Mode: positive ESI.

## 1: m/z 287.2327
81.0705	4
83.0861	5 C6H11+
88.0761	3
95.0860	4 C7H11+ (loss of C8H20N2O3)
101.0601	9 C5H9O2+ (loss of C10H22N2O)
109.1015	3
111.0444	6 C6H7O2+ (loss of C9H24N2O)
115.0868	100 C5H11N2O+ (loss of C10H20O2)
116.0709	19 C5H10NO2+ (loss of C10H21NO)
116.0901	6
129.0548	6 C6H9O3+ (loss of C9H22N2)
133.0968	7
147.0651	5
184.1696	13 C11H22NO+ (loss of C4H9NO2)
198.1852	58 C12H24NO+ (loss of C3H7NO2)
199.1883	10
242.2111	5 C14H28NO2+ (loss of CH3NO)
253.1792	4
259.2379	12 C14H31N2O2+ (loss of CO)
260.2417	3
269.2220	14 C15H29N2O2+ (loss of H2O)
287.2330	4 C15H31N2O3+ precursor
Interpretation: C15H31N2O3+; most likely C15H30N2O3 as [M+H]+. No structure assigned. Estimated probability 0.96. RT = 4.0 min

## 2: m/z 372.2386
81.0705	16 C6H9+
83.0861	17 C6H11+
93.0703	14 C7H9+
95.0862	19 C7H11+
97.1018	16 C7H13+
99.0445	13 C5H7O2+
101.0602	11 C5H9O2+
107.0859	49 C8H11+
109.1016	12 C8H13+
111.0820	11
125.0963	23 C8H13O+
129.0161	11
149.0961	15 C10H13O+
167.1066	100 C10H15O2+
168.1102	14
189.1121	25 C9H17O4+ (loss of C10H17NO2)
216.1957	12 C12H26NO2+ (loss of C7H8O4)
326.2324	26 C18H32NO4+ (loss of CH2O2)
344.2429	28 C18H34NO5+ (loss of CO)
354.2271	20 C19H32NO5+ (loss of H2O)
355.2204	12
372.2427	29 C19H34NO6+ precursor
Interpretation: Composition C19H34NO6+; not identified further. Estimated probability 0.99. RT = 4.4 min

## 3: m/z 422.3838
83.0861	9 C6H11+
85.1017	100 C6H13+
86.1050	8
87.0809	38 C5H11O+
89.0602	58
97.1016	18 C7H13+
99.1172	19 C7H15+
103.0757	45 C5H11O2+
111.1171	15 C8H15+
113.1326	10 C8H17+
117.0912	13 C6H13O2+
127.1481	5 C9H19+
133.0860	27
169.1949	10 C12H25+
177.1119	5
195.1226	14 C8H19O5+
213.2211	9 C14H29O+
271.2628	37
272.2660	9
329.3046	8 C20H41O3+ (loss of C3H11NO2)
405.3574	24 C23H49O5+ (loss of NH3)
406.3609	7
Interpretation: C23H52NO5+; most likely C23H48O5 as [M+NH4]+. No structure assigned. Class: Organooxygen compounds. Estimated probability 0.93. RT = 5.9 min.
Candidates for C23H48O5 [M+NH4]+, with the chance of each: CCCCCCCCCCCCOCCOCC(C)OCC(C)OCC(C)O (in silico) 0.17 | other 0.83

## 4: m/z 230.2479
81.0713	1
83.0862	1 C6H11+ (loss of C8H21NO)
85.1017	10 C6H13+ (loss of C8H19NO)
86.1059	1
95.0868	1
109.1028	1
133.1026	1
141.1290	1
173.0976	1
175.0992	1
185.1555	1
230.2477	100 C14H32NO+ precursor
Interpretation: Composition C14H32NO+; not identified further. Estimated probability 1.00. RT = 4.6 min

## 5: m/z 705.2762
81.0340	2
89.0602	4
99.0445	11 C5H7O2+
133.0860	2
137.0597	6 C8H9O2+
140.0467	3
155.0702	4
163.0753	2
181.0495	100 C9H9O4+
182.0529	10
199.0600	7 C9H11O5+
325.0916	3
343.1023	5 C15H19O9+
Interpretation: Composition C35H45O15+; not identified further. Class: Lignan glycosides. Estimated probability 0.99. RT = 3.1 min

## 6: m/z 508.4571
83.0861	27 C6H11+
85.1017	100 C6H13+
86.1050	8
87.0810	48 C5H11O+
89.0602	25
97.1016	40 C7H13+
99.1172	12 C7H15+
103.0757	67 C5H11O2+
111.1171	26 C8H15+
113.1327	8 C8H17+
117.0912	20 C6H13O2+
125.1326	13 C9H17+
133.0861	10
175.1327	10 C9H19O3+
197.2262	8 C14H29+
241.2525	13 C16H33O+
299.2942	72
300.2976	18
357.3358	22
358.3393	8
447.3466	11
491.4316	12 C28H59O6+ (loss of NH3)
Interpretation: C28H62NO6+; most likely C28H58O6 as [M+NH4]+. No structure assigned. Class: Organooxygen compounds. Estimated probability 0.92. RT = 6.2 min

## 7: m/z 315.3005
88.0762	3
115.0868	26 C5H11N2O+
116.0708	5 C5H10NO2+ (loss of C13H29N)
149.0596	3
212.2007	5 C13H26NO+ (loss of C5H13NO)
226.2163	14 C14H28NO+ (loss of C4H11NO)
227.2199	3
254.2476	100 C16H32NO+ (loss of C2H7NO)
255.2508	21
287.2692	3
297.2537	3
298.2742	13 C18H36NO2+ (loss of NH3)
299.2770	3
315.3002	24 C18H39N2O2+ precursor
Interpretation: C18H39N2O2+; most likely C18H38N2O2 as [M+H]+. No structure assigned. Estimated probability 0.78. RT = 4.8 min

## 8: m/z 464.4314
83.0861	7 C6H11+
85.1017	100 C6H13+
86.1051	7
87.0446	6 C4H7O2+
89.0602	31
97.1016	11 C7H13+
99.1172	13 C7H15+
111.1172	8 C8H15+
113.1327	8 C8H17+
117.0912	36 C6H13O2+
127.1482	7 C9H19+
133.0860	14
141.1638	5 C10H21+
175.1329	5 C9H19O3+
195.1225	10 C8H19O5+
197.2263	8 C14H29+
255.2680	17 C17H35O+
313.3096	17
314.3128	5
447.3518	8
447.4125	22
448.4161	8
Interpretation: C26H58NO5+; most likely C26H54O5 as [M+NH4]+. No structure assigned. Class: Organooxygen compounds. Estimated probability 0.96. RT = 6.3 min.
Candidates for C26H54O5 [M+NH4]+, with the chance of each: CCCCCCCCCCCCCCOCC(C)OCC(C)OCC(C)OCC(C)O (in silico) 0.19 | other 0.81

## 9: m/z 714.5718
83.0861	8 C6H11+
85.1017	82 C6H13+
87.0446	17 C4H7O2+
89.0602	100
95.0163	8
97.1016	13 C7H13+
99.1172	9 C7H15+
111.1172	8 C8H15+
117.0912	28 C6H13O2+
133.0860	62
147.0472	13
177.1121	20
185.1535	7 C11H21O2+
197.2263	7 C14H29+
255.2681	14 C17H35O+
285.2786	6 C18H37O2+
313.3095	15 C20H41O2+
327.2013	13 C14H31O8+
447.3466	9
589.4282	60
590.4317	24
634.4581	10
Interpretation: C37H80NO11+; most likely C37H76O11 as [M+NH4]+. No structure assigned. Class: Organooxygen compounds. Estimated probability 0.95. RT = 6.1 min.
Candidates for C37H76O11 [M+NH4]+, with the chance of each: CCCCCCCCCCCCCCOCC(C)OCC(C)OCC(C)OCCOCCOCCOCCOCCOCCOCCO 0.18 | CCCCCCCCCCCCCOCC(C)OCC(C)OCC(C)OCC(C)OCCOCCOCCOCCOCCOCCO 0.08 | other 0.74

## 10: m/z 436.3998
83.0861	5 C6H11+
85.1017	80 C6H13+
86.1050	6
89.0602	100
90.0635	5
97.1016	8 C7H13+
99.1172	13 C7H15+
107.0706	6 C4H11O3+
111.1171	5 C8H15+
113.1327	8 C8H17+
117.0912	24 C6H13O2+
127.1480	4
133.0860	33
151.0965	6 C6H15O4+
169.1950	6 C12H25+
177.1120	9
195.1227	28 C8H19O5+
227.2369	11 C15H31O+
285.2786	14
286.2816	4
419.3728	34 C24H51O5+ (loss of NH3)
420.3760	12
Interpretation: C24H54NO5+; most likely C24H50O5 as [M+NH4]+. No structure assigned. Class: Organooxygen compounds. Estimated probability 0.97. RT = 6.0 min.
Candidates for C24H50O5 [M+NH4]+, with the chance of each: 2-[2-[2-(2-hexadecoxyethoxy)ethoxy]ethoxy]ethanol, CCCCCCCCCCCCCCCCOCCOCCOCCOCCO 0.43 | CCCCCCCCCCCCOCC(C)OCC(C)OCC(C)OCC(C)O 0.08 | CCCCCCCCCCCCCCCOCC(C)OCCOCCOCCO (in silico) 0.03 | other 0.46

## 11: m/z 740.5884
85.1017	13 C6H13+
87.0446	5 C4H7O2+
89.0602	21
95.0163	4
97.1016	3
111.1171	2
117.0912	8 C6H13O2+
133.0860	8
145.0678	4
147.0471	3
175.1329	3
177.1120	3
185.1535	100 C11H21O2+
186.1568	13
213.1847	3
227.2005	3
285.2783	2
740.5890	4 C39H82NO11+ precursor
Interpretation: C39H82NO11+; most likely C39H78O11 as [M+NH4]+. No structure assigned. Class: Fatty Acyls. Estimated probability 0.97. RT = 6.3 min.
Candidates for C39H78O11 [M+NH4]+, with the chance of each: CCCCCCCCCCCCOCCOCCOCCOCCOCCOCCOCCOCCOCCOC(=O)CCCCCCCC 0.47 | other 0.53

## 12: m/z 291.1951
79.0548	22 C6H7+
81.0705	23 C6H9+
93.0704	36 C7H9+ (loss of C11H18O3)
95.0860	25 C7H11+ (loss of C11H16O3)
105.0702	14 C8H9+ (loss of C10H18O3)
107.0858	24 C8H11+ (loss of C10H16O3)
109.0652	15 C7H9O+ (loss of C11H18O2)
109.1016	15 C8H13+ (loss of C10H14O3)
119.0858	14 C9H11+ (loss of C9H16O3)
121.1014	30 C9H13+ (loss of C9H14O3)
123.0805	13 C8H11O+ (loss of C10H16O2)
133.1013	18
135.0805	16 C9H11O+ (loss of C9H16O2)
135.1169	19 C10H15+ (loss of C8H12O3)
145.1013	15 C11H13+ (loss of C7H14O3)
147.1168	16 C11H15+ (loss of C7H12O3)
149.0981	19
159.1170	15 C12H15+ (loss of C6H12O3)
163.1117	16 C11H15O+ (loss of C7H12O2)
273.1846	33 C18H25O2+ (loss of H2O)
275.2050	22
291.1951	100 C18H27O3+ precursor
Interpretation: Level 3: related to FA 18:4, with +O -H2 (+13.9793 Da). That gives C18H26O3 ([M+H]+). The formula is firmer than the structure. RT = 4.5 min

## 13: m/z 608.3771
83.0861	6 C6H11+
85.1017	24 C6H13+
87.0446	6 C4H7O2+
89.0602	65 C4H9O2+
95.0861	5 C7H11+
97.1017	6 C7H13+
98.9845	7 H4O4P+
109.1015	5 C8H13+
117.0914	6 C6H13O2+
125.0000	100 C2H6O4P+
125.0962	7 C8H13O+
133.0859	24
169.0260	41 C4H10O5P+
177.1121	8 C8H17O4+
189.1124	4 C9H17O4+
213.0522	10 C6H14O6P+
227.1273	6 C12H19O4+
229.2160	6 C14H29O2+
257.0782	8 C8H18O7P+
301.1041	7 C10H22O8P+
591.3501	74 C26H56O12P+ (loss of NH3)
592.3535	28
Interpretation: C26H59NO12P+; most likely C26H55O12P as [M+NH4]+. No structure assigned. Class: Organic phosphoric acids and derivatives. Estimated probability 0.97. RT = 4.9 min.
Candidates for C26H55O12P [M+NH4]+, with the chance of each: CCCCCCCCCCOCCOCCOCCOCCOCCOCCOCCOCCOP(=O)(O)O (in silico) 0.13 | other 0.87

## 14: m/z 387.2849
81.0705	3
88.0762	3
89.0602	5
91.0547	2
93.0704	7 C7H9+
95.0860	3
97.1016	2
109.1015	2
115.0868	100 C5H11N2O+
116.0708	26 C5H10NO2+
116.0901	6
125.0962	3
133.0861	3
133.0973	8
141.0659	3
159.0764	5 C6H11N2O3+
254.2476	58 C16H32NO+ (loss of C4H7NO4)
255.2515	12
298.2731	5 C18H36NO2+ (loss of C2H3NO3)
315.3004	5 C18H39N2O2+ (loss of C2O3)
325.2848	8 C19H37N2O2+ (loss of CH2O3)
326.2899	2
Interpretation: C20H39N2O5+; most likely C20H38N2O5 as [M+H]+. No structure assigned. Estimated probability 0.97. RT = 5.1 min.
Candidates for C20H38N2O5 [M+H]+, with the chance of each: NCCCC(NC(=O)CCCCCCCCCCCCCC(=O)O)C(=O)O (in silico) 0.10 | 2-(16-aminohexadecanoylamino)butanedioic acid, NCCCCCCCCCCCCCCCC(=O)NC(CC(=O)O)C(=O)O 0.06 | other 0.84

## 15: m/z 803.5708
83.0860	2
85.1017	14 C6H13+
87.0446	16 C4H7O2+
89.0602	100 C4H9O2+
90.0635	4
97.1016	4
101.0601	3
107.0706	3
111.1172	2
117.0912	10 C6H13O2+
131.0703	4 C6H11O3+
133.0860	52
134.0893	3
147.0473	3
175.0964	2
177.1121	15 C8H17O4+
184.0733	2
255.2316	28 C16H31O2+
256.2348	3
257.2470	3
447.3468	3
Interpretation: Composition C40H83O15+; not identified further. Class: Organooxygen compounds. Estimated probability 0.92. RT = 5.5 min

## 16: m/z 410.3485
83.0861	4 C6H11+
85.1017	67 C6H13+
86.1050	5
87.0446	8 C4H7O2+
89.0602	100
90.0635	6
97.1016	4 C7H13+
99.1172	6 C7H15+
103.0758	6 C5H11O2+
107.0705	4 C4H11O3+
117.0913	10 C6H13O2+
133.0860	46
134.0894	5
141.1637	4 C10H21+
171.1743	9 C11H23O+
177.1121	22
195.1227	21 C8H19O5+
199.2057	4 C13H27O+
229.2160	13
239.1487	19 C10H23O6+ (loss of C11H25N)
393.3206	16 C21H45O6+ (loss of NH3)
394.3250	6
Interpretation: C21H48NO6+; most likely C21H44O6 as [M+NH4]+. No structure assigned. Class: Organooxygen compounds. Estimated probability 0.96. RT = 5.4 min.
Candidates for C21H44O6 [M+NH4]+, with the chance of each: 2-[2-[2-[2-(2-undecoxyethoxy)ethoxy]ethoxy]ethoxy]ethanol, CCCCCCCCCCCOCCOCCOCCOCCOCCO 0.11 | CCCCCCCCCCOCC(C)OCCOCCOCCOCCO (in silico) 0.06 | CCCCCCCCCCOCCCOCCOCCOCCOCCO (in silico) 0.05 | other 0.78

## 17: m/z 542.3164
81.0705	26 C6H9+
83.0861	24 C6H11+
85.0290	38 C4H5O2+
89.0602	100 C4H9O2+
93.0704	23 C7H9+
95.0860	48 C7H11+
97.0289	96 C5H5O2+
99.0445	62 C5H7O2+
107.0859	37 C8H11+
109.0287	30 C6H5O2+
109.1015	44 C8H13+
125.0962	46 C8H13O+
127.0391	80 C6H7O3+
127.1119	33 C8H15O+
133.0861	67
143.1066	24 C8H15O2+
145.0495	64 C6H9O4+
155.1451	41
177.1145	25 C11H15NO+•
183.1743	55 C12H23O+
327.2175	25
345.2271	68 C18H33O6+ (loss of C6H15NO6)
Interpretation: Composition C24H48NO12+; not identified further. Estimated probability 1.00. RT = 4.5 min

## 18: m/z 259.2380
88.0762	2
198.1852	100 C12H24NO+ (loss of C2H7NO)
199.1885	16
242.2113	11 C14H28NO2+ (loss of NH3)
243.2147	2
259.2376	22 C14H31N2O2+ precursor
Interpretation: C14H31N2O2+; most likely C14H30N2O2 as [M+H]+. No structure assigned. Estimated probability 0.99. RT = 3.6 min.
Candidates for C14H30N2O2 [M+H]+, with the chance of each: N-[2-(2-hydroxyethylamino)ethyl]decanamide, CCCCCCCCCC(=O)NCCNCCO 0.15 | other 0.85

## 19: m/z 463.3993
83.0860	14 C6H11+
85.1017	100 C6H13+
86.1051	9
87.0446	7 C4H7O2+
87.0809	33 C5H11O+
89.0602	42
97.1016	26 C7H13+
99.1172	13 C7H15+
103.0757	40 C5H11O2+
111.1172	14 C8H15+
113.1327	9 C8H17+
117.0913	16 C6H13O2+
129.0911	27 C7H13O2+
133.0859	13
143.1085	7
157.1223	53 C9H17O2+
169.1952	7 C12H25+
209.1206	8
213.2245	7
271.2630	20 C17H35O2+ (loss of C9H20O4)
272.2714	7
447.3457	9
Interpretation: C26H55O6+; most likely C26H54O6 as [M+H]+. No structure assigned. Class: Organooxygen compounds. Estimated probability 0.94. RT = 6.0 min

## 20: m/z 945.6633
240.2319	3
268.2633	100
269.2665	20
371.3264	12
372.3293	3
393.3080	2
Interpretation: Unassigned. RT = 4.9 min

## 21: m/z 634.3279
81.0340	4 C5H5O+
85.0290	96 C4H5O2+
86.0322	4
87.0446	8 C4H7O2+
87.0810	4
89.0602	31 C4H9O2+
91.0395	8 C3H7O3+
97.0288	23 C5H5O2+
99.0445	5 C5H7O2+
103.0393	6 C4H7O3+
109.0288	8 C6H5O2+
127.0391	44 C6H7O3+
128.0424	3
131.1067	5 C7H15O2+
133.0860	15
145.0495	100 C6H9O4+
146.0528	7
163.0600	29 C6H11O5+
177.1121	4
293.1959	3
325.1127	9 C12H21O10+
447.3462	4
Interpretation: C26H52NO16+; most likely C26H48O16 as [M+NH4]+. No structure assigned. Estimated probability 0.99. RT = 3.2 min.
Candidates for C26H48O16 [M+NH4]+, with the chance of each: CCCCCCCCOC1OC(COC2OC(COC3OC(CO)C(O)C(O)C3O)C(O)C(O)C2O)C(O)C(O)C1O 0.09 | CCCCCCCCOC1OC(COC2OC(CO)C(O)C(O)C2O)C(O)C(OC2OC(CO)C(O)C(O)C2O)C1O 0.07 | CCCCCCCCOC1OC(CO)C(OC2OC(CO)C(OC3OC(CO)C(O)C(O)C3O)C(O)C2O)C(O)C1O 0.04 | other 0.80

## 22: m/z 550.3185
83.0861	29 C6H11+
87.0455	21
89.0603	49 C4H9O2+
97.1016	57 C7H13+
107.0859	31 C8H11+
111.0456	21
125.0963	98 C8H13O+
133.0860	31
143.1085	21
184.0733	21
185.0835	20 C12H11NO+•
189.1121	77 C9H17O4+
213.1120	26 C11H17O4+
227.1275	100 C12H19O4+
245.1422	46 C15H19NO2+•
251.1249	23
335.1820	34
345.1919	27
369.2274	57
373.1853	30 C16H30NaO8+ (loss of C8H19NO3)
387.2387	47
515.2855	25
Interpretation: Composition C24H49NNaO11+; not identified further. This ion alone may not settle the call. Estimated probability 0.94. RT = 4.3 min

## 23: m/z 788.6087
83.0861	5 C6H11+
85.1017	42 C6H13+
87.0446	14 C4H7O2+
89.0602	100 C4H9O2+
90.0635	5
97.1016	11 C7H13+
99.1172	7 C7H15+
111.1171	8 C8H15+
113.1327	5 C8H17+
117.0912	33 C6H13O2+
129.0911	4
131.1067	5 C7H15O2+
133.0860	27
161.1172	8 C8H17O3+
169.1950	6 C12H25+
175.1326	3
177.1121	15 C8H17O4+
213.2212	5 C14H29O+
221.1382	4 C10H21O5+
257.2473	19 C16H33O2+
258.2504	3
301.2734	10 C18H37O3+
Interpretation: C40H86NO13+; most likely C40H82O13 as [M+NH4]+. No structure assigned. Class: Organooxygen compounds. Estimated probability 0.93. RT = 5.8 min

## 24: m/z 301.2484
102.0553	3
119.0814	2
226.2163	100 C14H28NO+ (loss of C2H5NO2)
227.2196	19
284.2216	16 C16H30NO3+ (loss of NH3)
285.2249	4
301.2482	10 C16H33N2O3+ precursor
Interpretation: C16H33N2O3+; most likely C16H32N2O3 as [M+H]+. No structure assigned. Class: Carboxylic acids and derivatives. Estimated probability 1.00. RT = 4.2 min.
Candidates for C16H32N2O3 [M+H]+, with the chance of each: 2-[2-(dodecanoylamino)ethylamino]acetic acid, CCCCCCCCCCCC(=O)NCCNCC(=O)O 0.15 | other 0.85

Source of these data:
Listed for the study as a whole: Homo sapiens, environmental samples
MS platform: Orbitrap (Q-Exactive)
Study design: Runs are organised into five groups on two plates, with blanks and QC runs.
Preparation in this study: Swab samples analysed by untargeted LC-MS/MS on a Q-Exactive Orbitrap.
Material: swab
Repository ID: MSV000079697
